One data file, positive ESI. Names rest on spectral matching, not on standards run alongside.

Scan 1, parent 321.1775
High (over 30%): m/z 70.0653 [C4H8N+]	141.0660 [C6H9N2O2+ (loss of C6H16N2O4)]	159.0765 [C6H11N2O3+ (loss of C6H14N2O3)]	321.1762 [C12H25N4O6+ precursor]
Mid (5 to 30%): m/z 60.0559	85.0285 [C4H5O2+]	111.0554 [C5H7N2O+]	112.0870 [C5H10N3+]	114.0917	114.1028 [C5H12N3+]	123.0554 [C6H7N2O+ (loss of C6H18N2O5)]	130.0976 [C5H12N3O+ (loss of C7H13NO5)]	158.0929 [C6H12N3O2+ (loss of C6H13NO4)]	164.1073 [C10H14NO+ (loss of C2H11N3O5)]	173.1397 [C7H17N4O+ (loss of C5H8O5)]	175.1192 [C6H15N4O2+ (loss of C6H10O4)]	182.1179 [C10H16NO2+ (loss of C2H9N3O4)]	216.1234 [C10H18NO4+ (loss of C2H7N3O2)]	226.1073 [C11H16NO4+ (loss of CH9N3O2)]	241.1662 [C11H21N4O2+ (loss of CH4O4)]	244.1181 [C11H18NO5+ (loss of CH7N3O)]	303.1664 [C12H23N4O5+ (loss of H2O)]
Call: Tentative composition C12H25N4O6+. Confidence 0.59. Eluted at 547 s. Collision energy 30.

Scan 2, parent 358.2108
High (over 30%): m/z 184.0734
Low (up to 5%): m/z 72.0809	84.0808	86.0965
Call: Unassigned. Eluted at 547 s. Collision energy 30.

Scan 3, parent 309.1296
High (over 30%): m/z 130.0500 [C5H8NO3+ (loss of C6H13NO5)]	208.0607 [C10H10NO4+ (loss of CH11NO4)]	225.0872 [C10H13N2O4+ (loss of CH8O4)]	273.1084 [C11H17N2O6+ (loss of 2 H2O)]	291.1190 [C11H19N2O7+ (loss of H2O)]
Mid (5 to 30%): m/z 81.0336 [C5H5O+]	84.0445 [C4H6NO+]	97.0286 [C5H5O2+]	142.0500 [C6H8NO3+ (loss of C5H13NO5)]	147.0766 [C5H11N2O3+ (loss of C6H10O5)]	157.0607 [C6H9N2O3+ (loss of C5H12O5)]	192.0656 [C10H10NO3+ (loss of CH11NO5)]	209.0930 [C10H13N2O3+ (loss of CH8O5)]	226.0712 [C10H12NO5+ (loss of CH9NO3)]	237.0872 [C11H13N2O4+ (loss of H8O4)]	238.0714 [C11H12NO5+ (loss of H9NO3)]	255.0980 [C11H15N2O5+ (loss of 3 H2O)]	256.0815 [C11H14NO6+ (loss of 2 H2O + NH3)]	309.1298 [C11H21N2O8+ precursor]
Low (up to 5%): m/z 111.0440	127.0388	144.0655
Call: Ion C11H21N2O8+, likely [M+H]+ of C11H20N2O8; structure open. Likely class: Carboxylic acids and derivatives. Confidence 1.00. Eluted at 547 s. Collision energy 30.
Possible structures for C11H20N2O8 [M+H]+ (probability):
  NC(=O)CCC(NCC(=O)C(O)C(O)C(O)CO)C(=O)O (45%)
  NC(=O)CCC(NC(C=O)C(O)C(O)C(O)CO)C(=O)O (in silico) (3%)
  none of these (52%)

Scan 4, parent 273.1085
High (over 30%): m/z 81.0336 [C5H5O+ (loss of C6H12N2O5)]	97.0285 [C5H5O2+ (loss of C6H12N2O4)]	130.0499 [C5H8NO3+ (loss of C6H9NO3)]	208.0606 [C10H10NO4+ (loss of CH7NO2)]	225.0871 [C10H13N2O4+ (loss of CH4O2)]	273.1082 [C11H17N2O6+ precursor]
Mid (5 to 30%): m/z 84.0445 [C4H6NO+ (loss of C7H11NO5)]	86.0601 [C4H8NO+ (loss of C7H9NO5)]	96.0445 [C5H6NO+ (loss of C6H11NO5)]	111.0441 [C6H7O2+ (loss of C5H10N2O4)]	142.0500 [C6H8NO3+ (loss of C5H9NO3)]	157.0608 [C6H9N2O3+ (loss of C5H8O3)]	162.0550 [C9H8NO2+ (loss of C2H9NO4)]	164.0706 [C9H10NO2+ (loss of C2H7NO4)]	179.0815 [C9H11N2O2+ (loss of C2H6O4)]	180.0656 [C9H10NO3+ (loss of C2H7NO3)]	192.0656 [C10H10NO3+ (loss of CH7NO3)]	194.0813 [C10H12NO3+ (loss of CH5NO3)]	209.0921 [C10H13N2O3+ (loss of CH2O2 + H2O)]	237.0871 [C11H13N2O4+ (loss of 2 H2O)]	238.0711 [C11H12NO5+ (loss of H2O + NH3)]	256.0816 [C11H14NO6+ (loss of NH3)]
Call: Composition C11H17N2O6+; not identified further. Likely class: Carboxylic acids and derivatives. Confidence 0.99. Eluted at 548 s. Collision energy 30.

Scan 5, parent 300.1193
High (over 30%): m/z 199.0715 [C8H11N2O4+ (loss of C4H7NO2)]	300.1193 [C12H18N3O6+ precursor]
Mid (5 to 30%): m/z 114.0551 [C5H8NO2+ (loss of C7H10N2O4)]	155.0816 [C7H11N2O2+ (loss of C5H7NO4)]
Low (up to 5%): m/z 70.0653	86.0601	127.0503	153.0660	171.0403
Call: Ion C12H18N3O6+, likely [M+H]+ of C12H17N3O6; structure open. Likely class: Carboxylic acids and derivatives. Confidence 0.89. Eluted at 548 s. Collision energy 30.

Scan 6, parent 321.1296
High (over 30%): m/z 141.0659 [C6H9N2O2+ (loss of C6H12O6)]	159.0765 [C6H11N2O3+ (loss of C6H10O5)]
Mid (5 to 30%): m/z 85.0285 [C4H5O2+]	111.0553 [C5H7N2O+]	123.0553 [C6H7N2O+ (loss of C6H14O7)]	321.1313 [C12H21N2O8+ precursor]
Low (up to 5%): m/z 70.0652	95.0605	97.0285	127.0391	145.0496	226.1076	244.1182 [C11H18NO5+ (loss of CH3NO3)]
Call: Ion C12H21N2O8+, likely [M+H]+ of C12H20N2O8; structure open. Confidence 1.00. Eluted at 549 s. Collision energy 30.

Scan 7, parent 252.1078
High (over 30%): m/z 106.0500 [C3H8NO3+ (loss of C6H10O4)]
Mid (5 to 30%): m/z 60.0447 [C2H6NO+ (loss of C7H12O6)]	75.0442 [C3H7O2+ (loss of C6H11NO5)]	85.0285 [C4H5O2+ (loss of C5H13NO5)]	88.0394 [C3H6NO2+ (loss of C6H12O5)]	102.0552 [C4H8NO2+ (loss of C5H10O5)]	130.0499 [C5H8NO3+ (loss of C4H10O4)]	148.0604 [C5H10NO4+ (loss of C4H8O3)]	172.0606 [C7H10NO4+ (loss of C2H8O3)]	198.0760 [C9H12NO4+ (loss of 3 H2O)]	216.0871 [C9H14NO5+ (loss of 2 H2O)]	234.0980 [C9H16NO6+ (loss of H2O)]	252.1092 [C9H18NO7+ precursor]
Low (up to 5%): m/z 57.0339	71.0493	73.0284	84.0445	101.0600	116.0343	118.0499	129.0549	188.0922
Call: Ion C9H18NO7+, likely [M+H]+ of C9H17NO7; structure open. Likely class: Carboxylic acids and derivatives. Confidence 0.97. Eluted at 549 s. Collision energy 30.
Possible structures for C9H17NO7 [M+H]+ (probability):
  CC1OC(NC(CO)C(=O)O)C(O)C(O)C1O (38%)
  CC1OC(OCC(N)C(=O)O)C(O)C(O)C1O (13%)
  none of these (49%)

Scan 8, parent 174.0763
High (over 30%): m/z 128.0706 [C6H10NO2+ (loss of CH2O2)]
Mid (5 to 30%): m/z 82.0652 [C5H8N+ (loss of C2H4O4)]	174.0762 [C7H12NO4+ precursor]
Call: Ion C7H12NO4+, likely [M+H]+ of C7H11NO4; structure open. Likely class: Carboxylic acids and derivatives. Confidence 0.91. Eluted at 550 s. Collision energy 30.
Possible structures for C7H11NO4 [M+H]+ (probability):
  2,6-Piperidinedicarboxylic acid, O=C(O)C1CCCC(C(=O)O)N1 (14%)
  3-methylpyrrolidine-2,5-dicarboxylic acid, CC1CC(C(=O)O)NC1C(=O)O (4%)
  CC1(C(=O)O)CCC(C(=O)O)N1 (in silico) (3%)
  none of these (79%)

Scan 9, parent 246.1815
High (over 30%): m/z 100.0757 [C5H10NO+ (loss of C6H14N2O2)]	246.1813 [C11H24N3O3+ precursor]
Mid (5 to 30%): m/z 58.0654 [C3H8N+ (loss of C8H16N2O3)]	117.1023 [C5H13N2O+ (loss of C6H11NO2)]	118.0863 [C5H12NO2+ (loss of C6H12N2O)]
Low (up to 5%): m/z 60.0810 [C3H10N+ (loss of C8H14N2O3)]	84.0809	98.0966	128.0707	169.0973	187.1076	228.1706
Call: Ion C11H24N3O3+, likely [M]+ of C11H24N3O3; structure open. Likely class: Carboxylic acids and derivatives. Confidence 0.71. Eluted at 550 s. Collision energy 30.
Possible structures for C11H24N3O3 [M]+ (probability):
  C[N+](C)(C)CC(=O)NCCCCC(N)C(=O)O (22%)
  C[N+](C)(C)CC(=O)NC(CCCCN)C(=O)O (in silico) (12%)
  none of these (66%)

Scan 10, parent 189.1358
High (over 30%): m/z 60.0811 [C3H10N+ (loss of C4H7N3O2)]	84.0809 [C5H10N+ (loss of C2H7N3O2)]	130.0864 [C6H12NO2+ (loss of CH5N3)]
Low (up to 5%): m/z 144.1385	189.1372
Call: Composition C7H17N4O2+; not identified further. Likely class: Carboxylic acids and derivatives. Confidence 1.00. Eluted at 551 s. Collision energy 30.

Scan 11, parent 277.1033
High (over 30%): m/z 211.0715 [C9H11N2O4+ (loss of CH6O3)]	259.0927 [C10H15N2O6+ (loss of H2O)]
Mid (5 to 30%): m/z 81.0336 [C5H5O+ (loss of C5H12N2O6)]	87.0554 [C3H7N2O+ (loss of C7H10O6)]	108.0444 [C6H6NO+ (loss of C4H11NO6)]	133.0608 [C4H9N2O3+ (loss of C6H8O4)]	150.0551 [C8H8NO2+ (loss of C2H9NO5)]	165.0660 [C8H9N2O2+ (loss of C2H8O5)]	166.0500 [C8H8NO3+ (loss of C2H9NO4)]	167.0816 [C8H11N2O2+ (loss of C2H6O5)]	194.0450 [C9H8NO4+ (loss of CH9NO3)]	195.0765 [C9H11N2O3+ (loss of CH6O4)]	197.0923 [C9H13N2O3+ (loss of CH4O4)]	241.0819 [C10H13N2O5+ (loss of 2 H2O)]	277.1022 [C10H17N2O7+ precursor]
Low (up to 5%): m/z 84.0444 [C4H6NO+ (loss of C6H11NO6)]	97.0286	122.0602 [C7H8NO+ (loss of C3H9NO6)]	127.0391	147.0765	154.0500	213.0868
Call: Composition C10H17N2O7+; not identified further. Likely class: Carboxylic acids and derivatives. Confidence 0.98. Eluted at 551 s. Collision energy 30.
Possible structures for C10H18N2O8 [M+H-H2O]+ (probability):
  Fructose-asparagine, NC(=O)CC(NCC(=O)C(O)C(O)C(O)CO)C(=O)O (36%)
  NC(=O)CC(NC(C=O)C(O)C(O)C(O)CO)C(=O)O (in silico) (3%)
  none of these (61%)

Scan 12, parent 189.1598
High (over 30%): m/z 60.0811 [C3H10N+ (loss of C6H11NO2)]	84.0809 [C5H10N+ (loss of C4H11NO2)]	130.0864 [C6H12NO2+ (loss of C3H9N)]	189.1599 [C9H21N2O2+ precursor]
Low (up to 5%): m/z 70.0652	144.1387
Call: Composition C9H21N2O2+; not identified further. Likely class: Carboxylic acids and derivatives. Confidence 1.00. Eluted at 551 s. Collision energy 30.

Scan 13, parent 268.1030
High (over 30%): m/z 130.0499 [C5H8NO3+ (loss of C4H10O5)]	232.0818 [C9H14NO6+ (loss of 2 H2O)]	250.0922 [C9H16NO7+ (loss of H2O)]
Mid (5 to 30%): m/z 60.0447 [C2H6NO+]	84.0444 [C4H6NO+ (loss of C5H12O7)]	88.0394 [C3H6NO2+ (loss of C6H12O6)]	97.0285 [C5H5O2+ (loss of C4H13NO6)]	106.0499 [C3H8NO3+ (loss of C6H10O5)]	118.0499 [C4H8NO3+ (loss of C5H10O5)]	126.0548 [C6H8NO2+ (loss of C3H10O6)]	127.0390 [C6H7O3+ (loss of C3H11NO5)]	142.0497 [C6H8NO3+ (loss of C3H10O5)]	143.0576	172.0606 [C7H10NO4+ (loss of C2H8O4)]	184.0607 [C8H10NO4+ (loss of CH8O4)]	186.0758 [C8H12NO4+ (loss of CH6O4)]	202.0711 [C8H12NO5+ (loss of CH6O3)]	204.0868 [C8H14NO5+ (loss of CH2O2 + H2O)]	214.0714 [C9H12NO5+ (loss of 3 H2O)]	222.0976 [C8H16NO6+ (loss of CH2O2)]	268.1037 [C9H18NO8+ precursor]
Low (up to 5%): m/z 120.0655 [C4H10NO3+ (loss of C5H8O5)]
Call: Ion C9H18NO8+, likely [M+H]+ of C9H17NO8; structure open. Confidence 1.00. Eluted at 551 s. Collision energy 30.
Possible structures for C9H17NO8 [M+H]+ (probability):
  N-(1-Deoxy-1-fructosyl)serine, O=C(O)C(CO)NCC1(O)OC(CO)C(O)C1O (11%)
  none of these (89%)

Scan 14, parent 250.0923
High (over 30%): m/z 97.0286 [C5H5O2+ (loss of C4H11NO5)]	106.0500 [C3H8NO3+ (loss of C6H8O4)]	130.0500 [C5H8NO3+ (loss of C4H8O4)]	172.0605 [C7H10NO4+ (loss of C2H6O3)]	184.0607 [C8H10NO4+ (loss of CH6O3)]	232.0818 [C9H14NO6+ (loss of H2O)]	250.0924 [C9H16NO7+ precursor]
Mid (5 to 30%): m/z 60.0447 [C2H6NO+ (loss of C7H10O6)]	84.0445 [C4H6NO+ (loss of C5H10O6)]	88.0395 [C3H6NO2+ (loss of C6H10O5)]	102.0550 [C4H8NO2+ (loss of C5H8O5)]	103.0391 [C4H7O3+ (loss of C5H9NO4)]	118.0500 [C4H8NO3+ (loss of C5H8O4)]	126.0550 [C6H8NO2+ (loss of C3H8O5)]	127.0390 [C6H7O3+ (loss of C3H9NO4)]	138.0551 [C7H8NO2+ (loss of C2H8O5)]	142.0501 [C6H8NO3+ (loss of C3H8O4)]	143.0579	186.0762 [C8H12NO4+ (loss of CH2O2 + H2O)]	202.0713 [C8H12NO5+ (loss of CH4O2)]	204.0870 [C8H14NO5+ (loss of CH2O2)]	214.0714 [C9H12NO5+ (loss of 2 H2O)]
Call: Composition C9H16NO7+; not identified further. Confidence 1.00. Eluted at 551 s. Collision energy 30.
Possible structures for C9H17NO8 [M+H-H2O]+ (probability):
  N-(1-Deoxy-1-fructosyl)serine, O=C(O)C(CO)NCC1(O)OC(CO)C(O)C1O (6%)
  O=C(O)C(CO)NCC(=O)C(O)C(O)C(O)CO (5%)
  O=C(O)C(CO)NCC1(O)OCC(O)C(O)C1O (5%)
  O=CC(NC(CO)C(=O)O)C(O)C(O)C(O)CO (in silico) (3%)
  none of these (81%)

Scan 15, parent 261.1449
High (over 30%): m/z 114.0551 [C5H8NO2+ (loss of C6H13NO3)]	261.1447 [C11H21N2O5+ precursor]
Mid (5 to 30%): m/z 102.0915 [C5H12NO+ (loss of C6H9NO4)]	114.0915 [C6H12NO+ (loss of C5H9NO4)]	116.1071 [C6H14NO+ (loss of C5H7NO4)]	142.0865 [C7H12NO2+ (loss of C4H9NO3)]	160.0970 [C7H14NO3+ (loss of C4H7NO2)]	171.1493 [C9H19N2O+ (loss of C2H2O4)]	186.0762 [C8H12NO4+ (loss of C3H9NO)]	215.1392 [C10H19N2O3+ (loss of CH2O2)]
Low (up to 5%): m/z 58.0655 [C3H8N+]	70.0652 [C4H8N+ (loss of C7H13NO5)]	72.0809 [C4H10N+ (loss of C7H11NO5)]	86.0602 [C4H8NO+ (loss of C7H13NO4)]	88.0396 [C3H6NO2+ (loss of C8H15NO3)]	88.0757 [C4H10NO+ (loss of C7H11NO4)]	133.1339	141.1384	213.0777	217.1546 [C10H21N2O3+ (loss of CO2)]	233.1500 [C10H21N2O4+ (loss of CO)]	243.0442
Call: Ion C11H21N2O5+, likely [M+H]+ of C11H20N2O5; structure open. Likely class: Carboxylic acids and derivatives. Confidence 0.97. Eluted at 552 s. Collision energy 30.
Possible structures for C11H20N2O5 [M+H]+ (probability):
  O=C(O)C(CCN1CCC1C(=O)O)NCCCO (in silico) (16%)
  none of these (84%)

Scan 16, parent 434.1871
High (over 30%): m/z 85.0285 [C4H5O2+]	91.0391 [C3H7O3+]	93.0547 [C3H9O3+]	145.0496 [C6H9O4+]	163.0602 [C6H11O5+]
Mid (5 to 30%): m/z 57.0338 [C3H5O+]	61.0287 [C2H5O2+]	73.0285 [C3H5O2+]	75.0442 [C3H7O2+]	97.0285 [C5H5O2+]	127.0391 [C6H7O3+]	255.1075 [C9H19O8+ (loss of C6H13NO5)]
Low (up to 5%): m/z 115.0388 [C5H7O3+]
Call: Ion C15H32NO13+, likely [M+NH4]+ of C15H28O13; structure open. Likely class: Glycerolipids. Confidence 0.99. Eluted at 552 s. Collision energy 30.
Possible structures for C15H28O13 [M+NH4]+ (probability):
  OCC(O)COC1OC(COC2OC(CO)C(O)C(O)C2O)C(O)C(O)C1O (9%)
  OCC1OC(OCC(O)COC2OC(CO)C(O)C(O)C2O)C(O)C(O)C1O (5%)
  2-(D-glucopyranosyloxy)-3-hydroxypropyl D-galactopyranoside, OCC(COC1OC(CO)C(O)C(O)C1O)OC1OC(CO)C(O)C(O)C1O (4%)
  none of these (82%)

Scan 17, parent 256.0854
High (over 30%): m/z 99.0441 [C5H7O2+ (loss of C3H11NO4S)]	117.0547 [C5H9O3+ (loss of C3H9NO3S)]	135.0652 [C5H11O4+ (loss of C3H7NO2S)]	155.0815	239.0584 [C8H15O6S+ (loss of NH3)]	256.0844 [C8H18NO6S+ precursor]
Mid (5 to 30%): m/z 57.0338 [C3H5O+ (loss of C5H13NO5S)]	69.0336 [C4H5O+ (loss of C4H13NO5S)]	71.0130 [C3H3O2+ (loss of C5H15NO4S)]	71.0493 [C4H7O+ (loss of C4H11NO5S)]	89.0057 [C3H5OS+ (loss of C5H13NO5)]	97.0285 [C5H5O2+ (loss of C3H13NO4S)]	114.0551 [C5H8NO2+ (loss of C3H10O4S)]	149.0269 [C5H9O3S+ (loss of C3H9NO3)]	167.0373 [C5H11O4S+ (loss of C3H7NO2)]	175.0426 [C7H11O3S+ (loss of CH7NO3)]	221.0479 [C8H13O5S+ (loss of H2O + NH3)]
Low (up to 5%): m/z 61.0286 [C2H5O2+ (loss of C6H13NO4S)]	73.0285	81.0335	124.0394 [C6H6NO2+ (loss of C2H12O4S)]	238.0726
Call: Ion C8H18NO6S+, likely [M+H]+ of C8H17NO6S; structure open. Likely class: Carboxylic acids and derivatives. Confidence 0.97. Eluted at 553 s. Collision energy 30.
Possible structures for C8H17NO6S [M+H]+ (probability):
  NC(CSCC(O)C(O)C(O)CO)C(=O)O (in silico) (21%)
  none of these (79%)

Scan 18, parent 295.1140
High (over 30%): m/z 211.0716 [C9H11N2O4+ (loss of CH8O4)]	259.0928 [C10H15N2O6+ (loss of 2 H2O)]
Mid (5 to 30%): m/z 81.0336 [C5H5O+]	87.0554 [C3H7N2O+]	133.0609 [C4H9N2O3+ (loss of C6H10O5)]	150.0551 [C8H8NO2+ (loss of C2H11NO6)]	165.0659 [C8H9N2O2+ (loss of C2H10O6)]	194.0451 [C9H8NO4+ (loss of CH11NO4)]	195.0763 [C9H11N2O3+ (loss of CH8O5)]	197.0923 [C9H13N2O3+ (loss of CH6O5)]	241.0821 [C10H13N2O5+ (loss of 3 H2O)]	277.1031 [C10H17N2O7+ (loss of H2O)]
Low (up to 5%): m/z 108.0443 [C6H6NO+ (loss of C4H13NO7)]	122.0601	134.0599	154.0501	166.0501 [C8H8NO3+ (loss of C2H11NO5)]	167.0817 [C8H11N2O2+ (loss of C2H8O6)]	179.0813	213.0868 [C9H13N2O4+ (loss of CH6O4)]	242.0659	295.1138 [C10H19N2O8+ precursor]
Call: Ion C10H19N2O8+, likely [M+H]+ of C10H18N2O8; structure open. Likely class: Carboxylic acids and derivatives. Confidence 0.99. Eluted at 553 s. Collision energy 30.
Possible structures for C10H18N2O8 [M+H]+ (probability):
  Fructose-asparagine, NC(=O)CC(NCC(=O)C(O)C(O)C(O)CO)C(=O)O (31%)
  NC(=O)CC(NCC1(O)OCC(O)C(O)C1O)C(=O)O (4%)
  NC(=O)CC(NC(C=O)C(O)C(O)C(O)CO)C(=O)O (in silico) (4%)
  none of these (61%)

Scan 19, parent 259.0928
High (over 30%): m/z 87.0554 [C3H7N2O+ (loss of C7H8O5)]	194.0449 [C9H8NO4+ (loss of CH7NO2)]	211.0714 [C9H11N2O4+ (loss of CH4O2)]	259.0923 [C10H15N2O6+ precursor]
Mid (5 to 30%): m/z 81.0336 [C5H5O+ (loss of C5H10N2O5)]	96.0444 [C5H6NO+ (loss of C5H9NO5)]	97.0285 [C5H5O2+ (loss of C5H10N2O4)]	108.0444 [C6H6NO+ (loss of C4H9NO5)]	122.0601 [C7H8NO+ (loss of C3H7NO5)]	126.0551 [C6H8NO2+ (loss of C4H7NO4)]	134.0601 [C8H8NO+ (loss of C2H7NO5)]	143.0578	150.0550 [C8H8NO2+ (loss of C2H7NO4)]	152.0343 [C7H6NO3+ (loss of C3H9NO3)]	152.0706 [C8H10NO2+ (loss of C2H5NO4)]	154.0500 [C7H8NO3+ (loss of C3H7NO3)]	165.0659 [C8H9N2O2+ (loss of C2H6O4)]	166.0500 [C8H8NO3+ (loss of C2H7NO3)]	167.0815 [C8H11N2O2+ (loss of C2H4O4)]	195.0765 [C9H11N2O3+ (loss of CH2O2 + H2O)]	197.0921 [C9H13N2O3+ (loss of CH2O3)]	213.0871 [C9H13N2O4+ (loss of CH2O2)]
Call: Composition C10H15N2O6+; not identified further. Confidence 0.99. Eluted at 554 s. Collision energy 30.

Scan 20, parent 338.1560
High (over 30%): m/z 237.0873 [C11H13N2O4+ (loss of CH11NO4)]	254.1138 [C11H16N3O4+ (loss of CH8O4)]	267.0978 [C12H15N2O5+ (loss of H9NO3)]	285.1084 [C12H17N2O6+ (loss of 2 H2O + NH3)]	303.1190 [C12H19N2O7+ (loss of H2O + NH3)]	320.1454 [C12H22N3O7+ (loss of H2O)]
Mid (5 to 30%): m/z 70.0653 [C4H8N+]	110.0602 [C6H8NO+]	113.0710 [C5H9N2O+]	114.0551 [C5H8NO2+]	122.0238 [C6H4NO2+]	159.0766 [C6H11N2O3+ (loss of C6H13NO5)]	176.1036 [C6H14N3O3+ (loss of C6H10O5)]	193.0974 [C10H13N2O2+ (loss of C2H11NO6)]	211.1081 [C10H15N2O3+ (loss of C2H9NO5)]	257.1134 [C11H17N2O5+ (loss of CH7NO3)]	284.1244 [C12H18N3O5+ (loss of 3 H2O)]	302.1353 [C12H20N3O6+ (loss of 2 H2O)]	338.1553 [C12H24N3O8+ precursor]
Low (up to 5%): m/z 171.0769	194.0812	266.1143 [C12H16N3O4+ (loss of H8O4)]
Call: Ion C12H24N3O8+, likely [M+H]+ of C12H23N3O8; structure open. Likely class: Carboxylic acids and derivatives. Confidence 1.00. Eluted at 554 s. Collision energy 30.
Possible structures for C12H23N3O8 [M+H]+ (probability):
  NC(=O)NCCCC(NCC(=O)C(O)C(O)C(O)CO)C(=O)O (in silico) (12%)
  NC(=O)NCCCC(NCC1(O)OC(CO)C(O)C1O)C(=O)O (in silico) (3%)
  none of these (85%)

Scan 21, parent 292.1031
High (over 30%): m/z 97.0285 [C5H5O2+ (loss of C6H13NO6)]	148.0605 [C5H10NO4+ (loss of C6H8O4)]	226.0711 [C10H12NO5+ (loss of CH6O3)]	274.0919 [C11H16NO7+ (loss of H2O)]	292.1028 [C11H18NO8+ precursor]
Mid (5 to 30%): m/z 69.0336 [C4H5O+]	84.0445 [C4H6NO+]	85.0285 [C4H5O2+]	102.0551 [C4H8NO2+ (loss of C7H10O6)]	114.0551 [C5H8NO2+ (loss of C6H10O6)]	127.0390 [C6H7O3+ (loss of C5H11NO5)]	130.0500 [C5H8NO3+ (loss of C6H10O5)]	142.0500 [C6H8NO3+ (loss of C5H10O5)]	143.0579	160.0605 [C6H10NO4+ (loss of C5H8O4)]	161.0684	162.0551 [C9H8NO2+ (loss of C2H10O6)]	180.0657 [C9H10NO3+ (loss of C2H8O5)]	208.0607 [C10H10NO4+ (loss of CH8O4)]	228.0867 [C10H14NO5+ (loss of CH2O2 + H2O)]	246.0974 [C10H16NO6+ (loss of CH2O2)]	256.0814 [C11H14NO6+ (loss of 2 H2O)]
Call: Composition C11H18NO8+; not identified further. Likely class: Carboxylic acids and derivatives. Confidence 1.00. Eluted at 555 s. Collision energy 30.

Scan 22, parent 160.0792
High (over 30%): m/z 69.0701 [C5H9+ (loss of C2H5NOS)]	95.0493 [C6H7O+ (loss of CH7NS)]	96.0809 [C6H10N+ (loss of CH4OS)]	160.0793 [C7H14NOS+ precursor]
Mid (5 to 30%): m/z 53.0390 [C4H5+ (loss of C3H9NOS)]	55.0546 [C4H7+ (loss of C3H7NOS)]	61.0110 [C2H5S+ (loss of C5H9NO)]	65.0058 [CH5OS+ (loss of C6H9N)]	67.0545 [C5H7+ (loss of C2H7NOS)]	70.0653 [C4H8N+ (loss of C3H6OS)]	79.0543 [C6H7+ (loss of CH7NOS)]	105.0448	114.0553	115.0578 [C6H11S+ (loss of CH3NO)]	132.0657	142.9961
Low (up to 5%): m/z 74.9901	84.0807	86.0601 [C4H8NO+ (loss of C3H6S)]	112.0758	143.0527	145.0524
Call: Composition C7H14NOS+; not identified further. Confidence 0.99. Eluted at 556 s. Collision energy 30.

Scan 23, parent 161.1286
High (over 30%): m/z 72.0809	84.0809 [C5H10N+ (loss of C2H7NO2)]	130.0864 [C6H12NO2+ (loss of CH5N)]	161.1286 [C7H17N2O2+ precursor]
Mid (5 to 30%): m/z 98.0965 [C6H12N+ (loss of CH5NO2)]	144.1021 [C7H14NO2+ (loss of NH3)]
Low (up to 5%): m/z 116.1073 [C6H14NO+ (loss of CH3NO)]
Call: [M+H]+ of C7H16N2O2. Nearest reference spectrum N-Methyllysine, CNCCCCC(N)C(=O)O; the fit is partial, so an isomer is as likely. (Organic acids and derivatives / Carboxylic acids and derivatives). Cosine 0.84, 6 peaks. Eluted at 557 s. Collision energy 30.

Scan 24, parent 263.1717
High (over 30%): m/z 114.1027 [C5H12N3+ (loss of C5H11NO4)]	173.1399 [C7H17N4O+ (loss of C3H6O3)]	263.1717 [C10H23N4O4+ precursor]
Mid (5 to 30%): m/z 60.0560	70.0653 [C4H8N+ (loss of C6H15N3O4)]	72.0809 [C4H10N+ (loss of C6H13N3O4)]	112.0870 [C5H10N3+ (loss of C5H13NO4)]	114.0917 [C6H12NO+ (loss of C4H11N3O3)]	131.1293 [C5H15N4+ (loss of C5H8O4)]	144.1019 [C7H14NO2+ (loss of C3H9N3O2)]	186.1123 [C9H16NO3+ (loss of CH7N3O)]	204.1234 [C9H18NO4+ (loss of CH5N3)]	227.1504 [C10H19N4O2+ (loss of 2 H2O)]
Low (up to 5%): m/z 84.0809 [C5H10N+ (loss of C5H13N3O4)]	97.0763 [C5H9N2+ (loss of C5H14N2O4)]	130.0498 [C5H8NO3+ (loss of C5H15N3O)]	134.0449 [C4H8NO4+ (loss of C6H15N3)]	143.1294 [C6H15N4+ (loss of C4H8O4)]	168.1023 [C9H14NO2+ (loss of CH9N3O2)]	209.1393	245.0774	245.1603 [C10H21N4O3+ (loss of H2O)]
Call: Ion C10H23N4O4+, likely [M+H]+ of C10H22N4O4; structure open. Confidence 0.93. Eluted at 559 s. Collision energy 30.

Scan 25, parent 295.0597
High (over 30%): m/z 192.0327 [C6H10NO4S+ (loss of C3H5NO3)]	211.0716 [C9H11N2O4+ (loss of H4O3S)]	214.0171 [C8H8NO4S+ (loss of CH7NO3)]	241.0280 [C9H9N2O4S+ (loss of 3 H2O)]	259.0387 [C9H11N2O5S+ (loss of 2 H2O)]
Mid (5 to 30%): m/z 114.0010 [C4H4NOS+ (loss of C5H11NO6)]	116.0167 [C4H6NOS+ (loss of C5H9NO6)]	140.0165 [C6H6NOS+ (loss of C3H9NO6)]	156.0115 [C6H6NO2S+ (loss of C3H9NO5)]	162.0220 [C5H8NO3S+ (loss of C4H7NO4)]	174.0221 [C6H8NO3S+ (loss of C3H7NO4)]	186.0224 [C7H8NO3S+ (loss of C2H7NO4)]	189.0335 [C6H9N2O3S+ (loss of C3H6O4)]	190.0170 [C6H8NO4S+ (loss of C3H7NO3)]	194.0450 [C9H8NO4+ (loss of H7NO3S)]	231.0434 [C8H11N2O4S+ (loss of CH2O2 + H2O)]	232.0278 [C8H10NO5S+ (loss of CH5NO2)]	259.0900	260.0226 [C9H10NO6S+ (loss of H2O + NH3)]	277.0494 [C9H13N2O6S+ (loss of H2O)]	277.1020	295.0596 [C9H15N2O7S+ precursor]
Call: Ion C9H15N2O7S+, likely [M+H]+ of C9H14N2O7S; structure open. Likely class: Carboxylic acids and derivatives. Confidence 0.96. Eluted at 559 s. Collision energy 30.

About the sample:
Organism: Arabidopsis thaliana
Mass spectrometer: Thermo Q Exactive HF hybrid Orbitrap
Method: HILIC amide, positive mode
Material: plant tissue
Study: Arabidopsis Nit1 knockout metabolomics
